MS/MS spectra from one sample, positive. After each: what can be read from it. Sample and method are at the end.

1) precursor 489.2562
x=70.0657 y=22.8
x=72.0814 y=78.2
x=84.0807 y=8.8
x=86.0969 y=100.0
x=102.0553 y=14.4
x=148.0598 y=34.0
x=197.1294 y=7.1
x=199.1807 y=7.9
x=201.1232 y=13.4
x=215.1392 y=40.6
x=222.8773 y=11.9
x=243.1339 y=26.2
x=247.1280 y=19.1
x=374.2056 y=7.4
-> Ion C21H37N4O9+, likely [M+H]+ of C21H36N4O9; structure open. Class: Polypeptides. RT = 50 s.
Possible structures for C21H36N4O9 [M+H]+ (probability): CC(C)CC(NC(=O)C(N)CCC(=O)O)C(=O)NC(C(=O)NC(CCC(=O)O)C(=O)O)C(C)C (in silico) 6%; CCC(C)C(NC(=O)C(N)CCC(=O)O)C(=O)NC(C(=O)NC(CCC(=O)O)C(=O)O)C(C)C (in silico) 4%; something else 90%
Peak formulas, by exact mass: 70.0657: C4H8N+; 72.0814: C4H10N+; 84.0807: C5H10N+; 86.0969: C5H12N+; 102.0553: C4H8NO2+; 197.1294: C10H17N2O2+; 199.1807: C11H23N2O+; 201.1232: C9H17N2O3+; 215.1392: C10H19N2O3+; 243.1339: C11H19N2O4+

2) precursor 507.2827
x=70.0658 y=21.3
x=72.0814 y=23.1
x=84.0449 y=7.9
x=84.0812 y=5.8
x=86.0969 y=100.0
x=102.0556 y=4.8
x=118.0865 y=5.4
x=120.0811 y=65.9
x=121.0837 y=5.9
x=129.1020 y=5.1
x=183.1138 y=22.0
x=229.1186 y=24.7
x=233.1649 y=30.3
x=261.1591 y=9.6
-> Ion C25H39N4O7+, likely [M+H]+ of C25H38N4O7; structure open. Class: Polypeptides. RT = 134 s.
Possible structures for C25H38N4O7 [M+H]+ (probability): CC(C)CC(N)C(=O)NC(Cc1ccccc1)C(=O)NC(CCC(=O)O)C(=O)NC(C(=O)O)C(C)C (in silico) 12%; CCC(C)C(N)C(=O)NC(Cc1ccccc1)C(=O)NC(CCC(=O)O)C(=O)NC(C(=O)O)C(C)C (in silico) 3%; something else 85%
Peak formulas, by exact mass: 70.0658: C4H8N+; 72.0814: C4H10N+; 84.0449: C4H6NO+; 84.0812: C5H10N+; 86.0969: C5H12N+; 102.0556: C4H8NO2+; 118.0865: C5H12NO2+; 120.0811: C8H10N+; 129.1020: C6H13N2O+; 183.1138: C9H15N2O2+; 229.1186: C10H17N2O4+; 233.1649: C14H21N2O+

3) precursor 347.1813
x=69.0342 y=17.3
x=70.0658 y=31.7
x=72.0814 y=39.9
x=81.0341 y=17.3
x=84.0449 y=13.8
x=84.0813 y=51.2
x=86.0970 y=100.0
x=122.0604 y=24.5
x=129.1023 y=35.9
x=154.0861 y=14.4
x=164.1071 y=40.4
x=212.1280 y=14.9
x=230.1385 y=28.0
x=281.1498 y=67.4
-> Best ion formula, uncertain: C15H27N2O7+. This ion alone may not settle the call. RT = 27 s.
Peak formulas, by exact mass: 69.0342: C4H5O+; 70.0658: C4H8N+; 72.0814: C4H10N+; 81.0341: C5H5O+; 84.0449: C4H6NO+; 84.0813: C5H10N+; 86.0970: C5H12N+; 122.0604: C7H8NO+; 129.1023: C6H13N2O+; 154.0861: C8H12NO2+ (loss of C7H15NO5); 164.1071: C10H14NO+ (loss of C5H13NO6); 212.1280: C11H18NO3+ (loss of C4H9NO4); 230.1385: C11H20NO4+ (loss of C4H7NO3); 281.1498: C14H21N2O4+ (loss of CH6O3)

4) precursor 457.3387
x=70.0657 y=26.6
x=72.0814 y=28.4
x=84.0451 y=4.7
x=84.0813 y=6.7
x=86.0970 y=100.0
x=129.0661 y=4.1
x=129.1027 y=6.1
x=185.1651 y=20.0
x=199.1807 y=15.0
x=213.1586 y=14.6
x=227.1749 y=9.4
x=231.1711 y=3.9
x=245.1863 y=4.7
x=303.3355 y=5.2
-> Ion C23H45N4O5+, likely [M+H]+ of C23H44N4O5; structure open. RT = 152 s.
Peak formulas, by exact mass: 70.0657: C4H8N+; 72.0814: C4H10N+; 84.0451: C4H6NO+; 84.0813: C5H10N+; 86.0970: C5H12N+; 129.0661: C5H9N2O2+; 129.1027: C6H13N2O+; 185.1651: C10H21N2O+; 199.1807: C11H23N2O+; 227.1749: C12H23N2O2+; 245.1863: C12H25N2O3+

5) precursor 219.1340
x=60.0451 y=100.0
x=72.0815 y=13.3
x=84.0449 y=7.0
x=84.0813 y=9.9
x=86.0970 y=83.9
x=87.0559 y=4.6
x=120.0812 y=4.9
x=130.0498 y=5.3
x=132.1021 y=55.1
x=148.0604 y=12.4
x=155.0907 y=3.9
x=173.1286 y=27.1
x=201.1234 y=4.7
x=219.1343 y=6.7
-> The ion is C9H19N2O4+. Class: Carboxylic acids and derivatives. RT = 28 s.
Peak formulas, by exact mass: 60.0451: C2H6NO+ (loss of C7H13NO3); 72.0815: C4H10N+ (loss of C5H9NO4); 84.0449: C4H6NO+ (loss of C5H13NO3); 84.0813: C5H10N+ (loss of C4H9NO4); 86.0970: C5H12N+ (loss of C4H7NO4); 87.0559: C3H7N2O+ (loss of C6H12O3); 120.0812: C8H10N+ (loss of CH9NO4); 130.0498: C5H8NO3+ (loss of C4H11NO); 132.1021: C6H14NO2+ (loss of C3H5NO2); 148.0604: C5H10NO4+ (loss of C4H9N); 173.1286: C8H17N2O2+ (loss of CH2O2); 201.1234: C9H17N2O3+ (loss of H2O); 219.1343: C9H19N2O4+ (precursor)

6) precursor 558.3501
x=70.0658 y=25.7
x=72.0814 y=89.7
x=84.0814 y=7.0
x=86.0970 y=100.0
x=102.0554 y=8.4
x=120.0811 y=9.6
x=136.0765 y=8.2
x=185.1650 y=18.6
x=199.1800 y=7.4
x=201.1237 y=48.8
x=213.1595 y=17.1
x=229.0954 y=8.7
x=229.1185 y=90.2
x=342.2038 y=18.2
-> Ion C26H48N5O8+, likely [M+H]+ of C26H47N5O8; structure open. Class: Carboxylic acids and derivatives. RT = 137 s.
Peak formulas, by exact mass: 70.0658: C4H8N+; 72.0814: C4H10N+; 84.0814: C5H10N+; 86.0970: C5H12N+; 102.0554: C4H8NO2+; 120.0811: C8H10N+; 136.0765: C8H10NO+; 185.1650: C10H21N2O+; 199.1800: C11H23N2O+; 201.1237: C9H17N2O3+; 213.1595: C11H21N2O2+; 229.1185: C10H17N2O4+; 342.2038: C16H28N3O5+

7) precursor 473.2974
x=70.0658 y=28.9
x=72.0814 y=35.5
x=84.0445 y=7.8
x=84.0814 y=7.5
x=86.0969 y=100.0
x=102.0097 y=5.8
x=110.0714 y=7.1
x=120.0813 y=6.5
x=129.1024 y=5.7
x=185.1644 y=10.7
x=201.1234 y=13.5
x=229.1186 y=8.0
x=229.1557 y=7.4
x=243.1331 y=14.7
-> Ion C22H41N4O7+, likely [M+H]+ of C22H40N4O7; structure open. RT = 129 s.
Peak formulas, by exact mass: 70.0658: C4H8N+; 72.0814: C4H10N+; 84.0445: C4H6NO+; 84.0814: C5H10N+; 86.0969: C5H12N+; 110.0714: C5H8N3+; 120.0813: C8H10N+; 129.1024: C6H13N2O+; 185.1644: C10H21N2O+; 201.1234: C9H17N2O3+; 229.1186: C10H17N2O4+; 229.1557: C11H21N2O3+

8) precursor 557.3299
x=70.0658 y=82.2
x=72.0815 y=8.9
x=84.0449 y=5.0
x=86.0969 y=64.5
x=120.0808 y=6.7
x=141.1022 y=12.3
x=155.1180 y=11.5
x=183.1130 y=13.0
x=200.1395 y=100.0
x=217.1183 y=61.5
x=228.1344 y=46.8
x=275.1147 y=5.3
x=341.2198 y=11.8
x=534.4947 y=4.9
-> Ion C25H45N6O8+, likely [M+H]+ of C25H44N6O8; structure open. Class: Polypeptides. RT = 116 s.
Peak formulas, by exact mass: 70.0658: C4H8N+; 72.0815: C4H10N+; 84.0449: C4H6NO+; 86.0969: C5H12N+; 120.0808: C8H10N+; 141.1022: C7H13N2O+; 155.1180: C8H15N2O+; 183.1130: C9H15N2O2+; 200.1395: C9H18N3O2+; 217.1183: C9H17N2O4+; 228.1344: C10H18N3O3+; 275.1147: C13H15N4O3+; 341.2198: C16H29N4O4+

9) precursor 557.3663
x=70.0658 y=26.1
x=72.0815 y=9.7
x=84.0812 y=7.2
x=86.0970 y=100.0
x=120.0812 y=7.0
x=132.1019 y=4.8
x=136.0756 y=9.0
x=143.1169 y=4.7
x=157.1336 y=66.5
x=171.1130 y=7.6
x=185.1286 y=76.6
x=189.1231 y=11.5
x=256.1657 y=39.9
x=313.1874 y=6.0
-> Ion C26H49N6O7+, likely [M+H]+ of C26H48N6O7; structure open. Class: Polypeptides. RT = 155 s.
Peak formulas, by exact mass: 70.0658: C4H8N+; 72.0815: C4H10N+; 84.0812: C5H10N+; 86.0970: C5H12N+; 120.0812: C8H10N+; 132.1019: C6H14NO2+; 136.0756: C8H10NO+; 157.1336: C8H17N2O+; 171.1130: C8H15N2O2+; 185.1286: C9H17N2O2+; 189.1231: C8H17N2O3+; 256.1657: C12H22N3O3+; 313.1874: C14H25N4O4+

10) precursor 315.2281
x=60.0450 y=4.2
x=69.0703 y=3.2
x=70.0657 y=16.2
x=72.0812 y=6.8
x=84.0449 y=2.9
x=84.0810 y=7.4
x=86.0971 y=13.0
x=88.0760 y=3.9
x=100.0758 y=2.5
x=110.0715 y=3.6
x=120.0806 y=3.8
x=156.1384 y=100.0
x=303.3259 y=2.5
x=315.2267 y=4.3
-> Ion C16H31N2O4+, likely [M+H]+ of C16H30N2O4; structure open. Class: Carboxylic acids and derivatives. RT = 95 s.
Peak formulas, by exact mass: 60.0450: C2H6NO+; 70.0657: C4H8N+; 72.0812: C4H10N+; 84.0810: C5H10N+; 86.0971: C5H12N+; 156.1384: C9H18NO+ (loss of C7H13NO3); 315.2267: C16H31N2O4+ (precursor)

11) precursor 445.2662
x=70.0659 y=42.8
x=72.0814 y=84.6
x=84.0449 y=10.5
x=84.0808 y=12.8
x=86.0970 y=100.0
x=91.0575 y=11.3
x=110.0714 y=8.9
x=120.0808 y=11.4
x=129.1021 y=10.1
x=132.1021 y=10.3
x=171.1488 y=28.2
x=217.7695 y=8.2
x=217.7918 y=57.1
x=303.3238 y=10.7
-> Ion C20H37N4O7+, likely [M+H]+ of C20H36N4O7; structure open. RT = 104 s.
Possible structures for C20H36N4O7 [M+H]+ (probability): CCC(C)C(NC(=O)C(CC(=O)O)NC(=O)C(NC(=O)C(N)C(C)C)C(C)C)C(=O)O (in silico) 9%; CCC(C)C(NC(=O)C(NC(=O)C(N)C(C)C)C(C)C)C(=O)NC(CC(=O)O)C(=O)O 6%; CC(C)CC(NC(=O)C(CC(=O)O)NC(=O)C(NC(=O)C(N)C(C)C)C(C)C)C(=O)O (in silico) 5%; something else 80%
Peak formulas, by exact mass: 70.0659: C4H8N+; 72.0814: C4H10N+; 84.0449: C4H6NO+; 84.0808: C5H10N+; 86.0970: C5H12N+; 110.0714: C5H8N3+; 120.0808: C8H10N+; 129.1021: C6H13N2O+; 132.1021: C6H14NO2+; 171.1488: C9H19N2O+

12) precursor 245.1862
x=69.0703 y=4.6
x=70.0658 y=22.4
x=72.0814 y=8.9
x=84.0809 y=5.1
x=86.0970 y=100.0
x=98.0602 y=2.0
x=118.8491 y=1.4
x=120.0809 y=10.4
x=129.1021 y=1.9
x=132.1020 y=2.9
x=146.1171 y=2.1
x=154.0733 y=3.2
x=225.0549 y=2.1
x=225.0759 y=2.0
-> C12H24N2O3, [M+H]+: H-Leu-Ile-OH or an isomer (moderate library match). C(=O)(O)C(NC(=O)C(N)CC(C)C)C(C)CC. Belongs to Organic acids and derivatives / Carboxylic acids and derivatives. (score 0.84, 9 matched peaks). RT = 102 s.
Peak formulas, by exact mass: 69.0703: C5H9+ (loss of C7H16N2O3); 70.0658: C4H8N+ (loss of C8H17NO3); 72.0814: C4H10N+ (loss of C8H15NO3); 84.0809: C5H10N+ (loss of C7H15NO3); 86.0970: C5H12N+ (loss of C7H13NO3); 120.0809: C8H10N+ (loss of C4H15NO3); 129.1021: C6H13N2O+ (loss of C6H12O2); 132.1020: C6H14NO2+ (loss of C6H11NO); 146.1171: C7H16NO2+ (loss of C5H9NO)

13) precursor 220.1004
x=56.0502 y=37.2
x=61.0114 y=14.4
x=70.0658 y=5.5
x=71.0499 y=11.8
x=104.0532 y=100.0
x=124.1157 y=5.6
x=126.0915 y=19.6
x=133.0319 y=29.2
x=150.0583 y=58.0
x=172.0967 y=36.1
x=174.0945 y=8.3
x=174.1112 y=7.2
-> [M+H]+ of Met-C4:0 (C9H17NO3S); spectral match. CCCC(=O)NC(CCSC)C(=O)O. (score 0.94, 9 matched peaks). RT = 124 s.
Peak formulas, by exact mass: 56.0502: C3H6N+ (loss of C6H12O3S); 61.0114: C2H5S+ (loss of C7H13NO3); 71.0499: C4H7O+ (loss of C5H11NO2S); 104.0532: C4H10NS+ (loss of C5H8O3); 126.0915: C7H12NO+ (loss of C2H6O2S); 133.0319: C5H9O2S+ (loss of C4H9NO); 150.0583: C5H12NO2S+ (loss of C4H6O); 172.0967: C8H14NO3+ (loss of CH4S); 174.0945: C8H16NOS+ (loss of CH2O2)

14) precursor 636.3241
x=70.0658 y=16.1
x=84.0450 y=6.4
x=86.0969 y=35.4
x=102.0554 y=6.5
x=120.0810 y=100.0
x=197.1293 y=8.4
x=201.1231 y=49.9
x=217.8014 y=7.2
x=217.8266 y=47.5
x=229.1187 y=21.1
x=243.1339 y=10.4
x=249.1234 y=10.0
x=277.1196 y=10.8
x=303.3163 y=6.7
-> Ion C30H46N5O10+, likely [M+H]+ of C30H45N5O10; structure open. Class: Polypeptides. RT = 190 s.
Peak formulas, by exact mass: 70.0658: C4H8N+; 84.0450: C4H6NO+; 86.0969: C5H12N+; 102.0554: C4H8NO2+; 120.0810: C8H10N+; 197.1293: C10H17N2O2+; 201.1231: C9H17N2O3+; 229.1187: C10H17N2O4+; 243.1339: C11H19N2O4+; 249.1234: C13H17N2O3+; 277.1196: C14H17N2O4+

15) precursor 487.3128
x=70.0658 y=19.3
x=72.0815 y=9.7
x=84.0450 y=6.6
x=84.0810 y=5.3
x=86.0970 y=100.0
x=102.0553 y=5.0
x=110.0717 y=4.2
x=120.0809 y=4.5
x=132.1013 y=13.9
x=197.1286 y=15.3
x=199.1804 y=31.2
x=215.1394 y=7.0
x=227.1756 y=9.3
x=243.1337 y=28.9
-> The ion is C23H43N4O7+. RT = 152 s.
Peak formulas, by exact mass: 70.0658: C4H8N+; 72.0815: C4H10N+; 84.0450: C4H6NO+; 84.0810: C5H10N+; 86.0970: C5H12N+; 102.0553: C4H8NO2+; 110.0717: C5H8N3+; 120.0809: C8H10N+; 132.1013: C6H14NO2+; 197.1286: C10H17N2O2+; 199.1804: C11H23N2O+; 215.1394: C10H19N2O3+; 227.1756: C12H23N2O2+; 243.1337: C11H19N2O4+

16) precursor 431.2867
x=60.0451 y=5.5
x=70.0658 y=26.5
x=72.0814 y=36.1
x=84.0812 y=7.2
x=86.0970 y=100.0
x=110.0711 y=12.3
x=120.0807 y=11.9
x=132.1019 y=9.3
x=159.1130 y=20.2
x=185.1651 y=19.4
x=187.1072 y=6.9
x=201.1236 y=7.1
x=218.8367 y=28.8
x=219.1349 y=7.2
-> Ion C20H39N4O6+, likely [M+H]+ of C20H38N4O6; structure open. RT = 126 s.
Peak formulas, by exact mass: 60.0451: C2H6NO+; 70.0658: C4H8N+; 72.0814: C4H10N+; 84.0812: C5H10N+; 86.0970: C5H12N+; 110.0711: C5H8N3+; 120.0807: C8H10N+; 132.1019: C6H14NO2+; 159.1130: C7H15N2O2+; 185.1651: C10H21N2O+; 187.1072: C8H15N2O3+; 201.1236: C9H17N2O3+; 219.1349: C9H19N2O4+

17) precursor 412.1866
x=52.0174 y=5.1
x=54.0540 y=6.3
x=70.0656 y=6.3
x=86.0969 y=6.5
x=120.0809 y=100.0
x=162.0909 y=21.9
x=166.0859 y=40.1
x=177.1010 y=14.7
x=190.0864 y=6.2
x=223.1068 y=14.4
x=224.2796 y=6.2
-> Ion C22H26N3O5+, likely [M+H]+ of C22H25N3O5; structure open. Class: Polypeptides. RT = 207 s.
Possible structures for C22H25N3O5 [M+H]+ (probability): CC(=O)NC(Cc1ccccc1)C(=O)NCC(=O)NC(Cc1ccccc1)C(=O)O (in silico) 22%; something else 78%
Peak formulas, by exact mass: 52.0174: C3H2N+; 70.0656: C4H8N+; 86.0969: C5H12N+; 120.0809: C8H10N+; 162.0909: C10H12NO+; 166.0859: C9H12NO2+; 190.0864: C11H12NO2+

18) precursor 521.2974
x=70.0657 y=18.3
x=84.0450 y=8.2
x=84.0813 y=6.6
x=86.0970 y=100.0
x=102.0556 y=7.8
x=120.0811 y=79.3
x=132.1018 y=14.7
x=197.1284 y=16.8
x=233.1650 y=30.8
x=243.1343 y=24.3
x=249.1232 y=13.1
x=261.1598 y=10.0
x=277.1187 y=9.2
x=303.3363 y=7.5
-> Ion C26H41N4O7+, likely [M+H]+ of C26H40N4O7; structure open. RT = 163 s.
Peak formulas, by exact mass: 70.0657: C4H8N+; 84.0450: C4H6NO+; 84.0813: C5H10N+; 86.0970: C5H12N+; 102.0556: C4H8NO2+; 120.0811: C8H10N+; 132.1018: C6H14NO2+; 197.1284: C10H17N2O2+; 233.1650: C14H21N2O+; 243.1343: C11H19N2O4+; 249.1232: C13H17N2O3+; 261.1598: C15H21N2O2+; 277.1187: C14H17N2O4+

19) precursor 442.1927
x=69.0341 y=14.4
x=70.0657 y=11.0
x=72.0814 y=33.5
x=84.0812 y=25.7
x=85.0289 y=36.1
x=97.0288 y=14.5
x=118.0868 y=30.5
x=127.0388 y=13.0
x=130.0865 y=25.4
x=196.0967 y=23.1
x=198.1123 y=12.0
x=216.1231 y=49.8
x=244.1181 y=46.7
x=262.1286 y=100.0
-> Ion C17H32NO12+, likely [M+H]+ of C17H31NO12; structure open. RT = 26 s.
Peak formulas, by exact mass: 69.0341: C4H5O+; 70.0657: C4H8N+; 72.0814: C4H10N+; 84.0812: C5H10N+; 85.0289: C4H5O2+; 97.0288: C5H5O2+; 118.0868: C5H12NO2+; 127.0388: C6H7O3+; 130.0865: C6H12NO2+; 196.0967: C10H14NO3+; 198.1123: C10H16NO3+; 216.1231: C10H18NO4+; 244.1181: C11H18NO5+ (loss of C6H14O7); 262.1286: C11H20NO6+ (loss of C6H12O6)

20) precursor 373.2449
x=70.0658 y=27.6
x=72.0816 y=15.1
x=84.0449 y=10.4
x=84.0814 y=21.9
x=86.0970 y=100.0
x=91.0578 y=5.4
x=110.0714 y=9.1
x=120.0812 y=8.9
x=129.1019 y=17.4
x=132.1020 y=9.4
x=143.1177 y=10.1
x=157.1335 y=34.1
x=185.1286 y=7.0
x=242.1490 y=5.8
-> Ion C17H33N4O5+, likely [M+H]+ of C17H32N4O5; structure open. Class: Polypeptides. RT = 113 s.
Possible structures for C17H32N4O5 [M+H]+ (probability): CCC(C)C(NC(=O)C(C)NC(=O)C(N)C(C)C)C(=O)NC(C)C(=O)O 5%; CCC(C)C(NC(=O)C(NC(=O)C(C)N)C(C)C)C(=O)NC(C)C(=O)O 5%; CCC(C)C(NC(=O)CN)C(=O)NC(CC(C)C)C(=O)NC(C)C(=O)O 5%; something else 85%
Peak formulas, by exact mass: 70.0658: C4H8N+; 72.0816: C4H10N+; 84.0449: C4H6NO+; 84.0814: C5H10N+; 86.0970: C5H12N+; 110.0714: C5H8N3+; 120.0812: C8H10N+; 129.1019: C6H13N2O+; 132.1020: C6H14NO2+; 143.1177: C7H15N2O+; 157.1335: C8H17N2O+; 185.1286: C9H17N2O2+ (loss of C8H16N2O3)

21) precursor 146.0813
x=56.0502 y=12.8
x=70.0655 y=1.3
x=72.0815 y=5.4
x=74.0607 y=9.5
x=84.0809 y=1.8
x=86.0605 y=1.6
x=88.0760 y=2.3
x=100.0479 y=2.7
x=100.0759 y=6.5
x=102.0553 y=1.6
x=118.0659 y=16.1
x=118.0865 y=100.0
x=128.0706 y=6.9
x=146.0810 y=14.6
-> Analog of Bicine (O=C(O)CN(CCO)CCO); mass difference -18.0106, -H2O. 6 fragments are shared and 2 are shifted. That gives C6H12NO3+. Probably water lost: an anhydro form, or an in-source dehydration ion of the same compound; the site is not known. The scaffold is a hypothesis. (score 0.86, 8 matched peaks). RT = 44 s.
Peak formulas, by exact mass: 56.0502: C3H6N+ (loss of C3H6O3); 70.0655: C4H8N+ (loss of C2H4O3); 72.0815: C4H10N+ (loss of C2H2O3); 74.0607: C3H8NO+ (loss of C3H4O2); 88.0760: C4H10NO+ (loss of C2H2O2); 100.0759: C5H10NO+ (loss of CH2O2); 102.0553: C4H8NO2+ (loss of C2H4O); 118.0865: C5H12NO2+ (loss of CO); 128.0706: C6H10NO2+ (loss of H2O); 146.0810: C6H12NO3+ (precursor)

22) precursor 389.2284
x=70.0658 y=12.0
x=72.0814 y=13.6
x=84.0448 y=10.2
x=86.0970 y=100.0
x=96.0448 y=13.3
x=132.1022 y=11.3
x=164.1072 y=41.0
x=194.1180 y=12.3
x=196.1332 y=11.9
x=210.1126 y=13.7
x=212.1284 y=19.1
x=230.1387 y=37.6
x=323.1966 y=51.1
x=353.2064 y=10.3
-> The ion is C18H33N2O7+. Class: Carboxylic acids and derivatives. RT = 58 s.
Peak formulas, by exact mass: 70.0658: C4H8N+; 72.0814: C4H10N+; 84.0448: C4H6NO+; 86.0970: C5H12N+; 96.0448: C5H6NO+; 132.1022: C6H14NO2+; 164.1072: C10H14NO+; 194.1180: C11H16NO2+ (loss of C7H17NO5); 196.1332: C11H18NO2+ (loss of C7H15NO5); 210.1126: C11H16NO3+ (loss of C7H17NO4); 212.1284: C11H18NO3+ (loss of C7H15NO4); 230.1387: C11H20NO4+ (loss of C7H13NO3); 323.1966: C17H27N2O4+ (loss of CH6O3); 353.2064: C18H29N2O5+ (loss of 2 H2O)

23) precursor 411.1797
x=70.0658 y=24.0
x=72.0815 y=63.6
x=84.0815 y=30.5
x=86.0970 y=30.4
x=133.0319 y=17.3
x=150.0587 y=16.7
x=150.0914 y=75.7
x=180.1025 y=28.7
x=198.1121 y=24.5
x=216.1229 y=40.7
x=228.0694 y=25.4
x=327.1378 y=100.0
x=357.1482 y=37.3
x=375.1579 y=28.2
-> Ion C16H31N2O8S+, likely [M+H]+ of C16H30N2O8S; structure open. Class: Carboxylic acids and derivatives. RT = 31 s.
Possible structures for C16H30N2O8S [M+H]+ (probability): CSCCC(NC(=O)C(NCC(=O)C(O)C(O)C(O)CO)C(C)C)C(=O)O (in silico) 7%; CSCCC(NC(=O)C(NCC1(O)OCC(O)C(O)C1O)C(C)C)C(=O)O (in silico) 3%; something else 90%
Peak formulas, by exact mass: 70.0658: C4H8N+; 72.0815: C4H10N+; 84.0815: C5H10N+; 86.0970: C5H12N+; 133.0319: C5H9O2S+; 150.0587: C5H12NO2S+; 150.0914: C9H12NO+; 180.1025: C10H14NO2+; 198.1121: C10H16NO3+; 216.1229: C10H18NO4+ (loss of C6H13NO4S); 327.1378: C15H23N2O4S+ (loss of CH8O4); 357.1482: C16H25N2O5S+ (loss of 3 H2O); 375.1579: C16H27N2O6S+ (loss of 2 H2O)

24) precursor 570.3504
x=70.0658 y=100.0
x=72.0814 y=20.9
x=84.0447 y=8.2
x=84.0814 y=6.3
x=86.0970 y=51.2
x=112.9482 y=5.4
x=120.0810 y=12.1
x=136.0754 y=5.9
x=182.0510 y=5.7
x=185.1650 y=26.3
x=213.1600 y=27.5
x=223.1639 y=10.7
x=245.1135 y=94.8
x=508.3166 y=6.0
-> Ion C27H48N5O8+, likely [M+H]+ of C27H47N5O8; structure open. Class: Polypeptides. RT = 132 s.
Peak formulas, by exact mass: 70.0658: C4H8N+; 72.0814: C4H10N+; 84.0447: C4H6NO+; 84.0814: C5H10N+; 86.0970: C5H12N+; 120.0810: C8H10N+; 136.0754: C8H10NO+; 185.1650: C10H21N2O+; 213.1600: C11H21N2O2+; 245.1135: C10H17N2O5+

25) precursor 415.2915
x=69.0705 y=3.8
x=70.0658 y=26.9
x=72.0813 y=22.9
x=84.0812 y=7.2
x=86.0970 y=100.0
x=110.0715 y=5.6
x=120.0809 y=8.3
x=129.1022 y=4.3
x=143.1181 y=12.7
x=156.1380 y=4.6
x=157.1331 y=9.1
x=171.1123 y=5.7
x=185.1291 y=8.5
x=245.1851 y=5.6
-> Ion C20H39N4O5+, likely [M+H]+ of C20H38N4O5; structure open. Class: Polypeptides. RT = 123 s.
Peak formulas, by exact mass: 70.0658: C4H8N+; 72.0813: C4H10N+; 84.0812: C5H10N+; 86.0970: C5H12N+; 110.0715: C5H8N3+; 120.0809: C8H10N+; 129.1022: C6H13N2O+; 143.1181: C7H15N2O+; 156.1380: C9H18NO+; 157.1331: C8H17N2O+; 171.1123: C8H15N2O2+; 185.1291: C9H17N2O2+

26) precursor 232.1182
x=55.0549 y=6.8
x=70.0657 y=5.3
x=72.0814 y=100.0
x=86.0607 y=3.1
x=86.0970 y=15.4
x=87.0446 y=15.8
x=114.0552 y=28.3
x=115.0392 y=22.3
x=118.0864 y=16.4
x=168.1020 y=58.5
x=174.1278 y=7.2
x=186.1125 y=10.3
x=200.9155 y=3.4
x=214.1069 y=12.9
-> The ion is C10H18NO5+. Class: Carboxylic acids and derivatives. RT = 111 s.
Peak formulas, by exact mass: 55.0549: C4H7+ (loss of C6H11NO5); 70.0657: C4H8N+ (loss of C6H10O5); 72.0814: C4H10N+ (loss of C6H8O5); 86.0970: C5H12N+ (loss of C5H6O5); 87.0446: C4H7O2+ (loss of C6H11NO3); 114.0552: C5H8NO2+ (loss of C5H10O3); 115.0392: C5H7O3+ (loss of C5H11NO2); 118.0864: C5H12NO2+ (loss of C5H6O3); 168.1020: C9H14NO2+ (loss of CH2O2 + H2O); 186.1125: C9H16NO3+ (loss of CH2O2); 214.1069: C10H16NO4+ (loss of H2O)

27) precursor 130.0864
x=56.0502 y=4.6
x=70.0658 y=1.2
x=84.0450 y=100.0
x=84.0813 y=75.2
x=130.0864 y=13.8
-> The ion is C6H12NO2+. Class: Carboxylic acids and derivatives. Possibly formed in the source. RT = 16 s.
Peak formulas, by exact mass: 56.0502: C3H6N+ (loss of C3H6O2); 84.0450: C4H6NO+ (loss of C2H6O); 84.0813: C5H10N+ (loss of CH2O2); 130.0864: C6H12NO2+ (precursor)

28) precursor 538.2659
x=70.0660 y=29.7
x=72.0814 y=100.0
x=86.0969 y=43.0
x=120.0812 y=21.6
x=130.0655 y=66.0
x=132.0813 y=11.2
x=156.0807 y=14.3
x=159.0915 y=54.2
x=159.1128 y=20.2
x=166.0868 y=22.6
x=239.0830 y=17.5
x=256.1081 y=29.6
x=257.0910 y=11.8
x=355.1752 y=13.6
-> Ion C28H36N5O6+, likely [M+H]+ of C28H35N5O6; structure open. Class: Polypeptides. RT = 172 s.
Possible structures for C28H35N5O6 [M+H]+ (probability): CC(C)C(NC(=O)C(CO)NC(=O)C(N)Cc1c[nH]c2ccccc12)C(=O)NC(Cc1ccccc1)C(=O)O (in silico) 22%; something else 78%
Peak formulas, by exact mass: 70.0660: C4H8N+; 72.0814: C4H10N+; 86.0969: C5H12N+; 120.0812: C8H10N+; 130.0655: C9H8N+; 132.0813: C9H10N+; 156.0807: C11H10N+; 159.0915: C10H11N2+; 159.1128: C7H15N2O2+; 166.0868: C9H12NO2+; 239.0830: C14H11N2O2+; 256.1081: C14H14N3O2+; 355.1752: C16H25N3O6+•

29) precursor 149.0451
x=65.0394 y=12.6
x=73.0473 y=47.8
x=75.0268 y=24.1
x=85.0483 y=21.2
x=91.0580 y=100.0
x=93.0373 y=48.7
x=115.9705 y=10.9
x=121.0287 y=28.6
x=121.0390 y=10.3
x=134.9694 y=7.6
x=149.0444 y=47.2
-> No confident match or formula. RT = 54 s

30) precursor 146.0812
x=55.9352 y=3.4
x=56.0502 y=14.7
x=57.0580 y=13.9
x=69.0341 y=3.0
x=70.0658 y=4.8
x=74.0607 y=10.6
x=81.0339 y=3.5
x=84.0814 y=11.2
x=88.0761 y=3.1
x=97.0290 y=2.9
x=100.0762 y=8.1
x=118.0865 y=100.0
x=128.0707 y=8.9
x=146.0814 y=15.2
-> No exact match. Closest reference: Serine betaine, C[N+](C)(C)C(CO)C(=O)O ([M]+ 148.0968), shifted by -2.0157 (-H2). 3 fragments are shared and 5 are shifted. Ion formula C6H12NO3+. The scaffold is a hypothesis. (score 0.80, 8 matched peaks). RT = 14 s.
Peak formulas, by exact mass: 56.0502: C3H6N+ (loss of C3H6O3); 84.0814: C5H10N+ (loss of CH2O3); 88.0761: C4H10NO+ (loss of C2H2O2); 100.0762: C5H10NO+ (loss of CH2O2); 118.0865: C5H12NO2+ (loss of CO); 128.0707: C6H10NO2+ (loss of H2O); 146.0814: C6H12NO3+ (precursor)

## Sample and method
Listed for the study as a whole: Botrytis cinerea, Bacillus subtilis
Instrument: Q Exactive HF
Preparation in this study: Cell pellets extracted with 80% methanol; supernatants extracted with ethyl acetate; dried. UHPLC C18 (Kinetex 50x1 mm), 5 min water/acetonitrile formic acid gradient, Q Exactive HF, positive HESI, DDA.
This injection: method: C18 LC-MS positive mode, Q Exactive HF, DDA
Data set: Botrytis-Bacillus - Interaction
Repository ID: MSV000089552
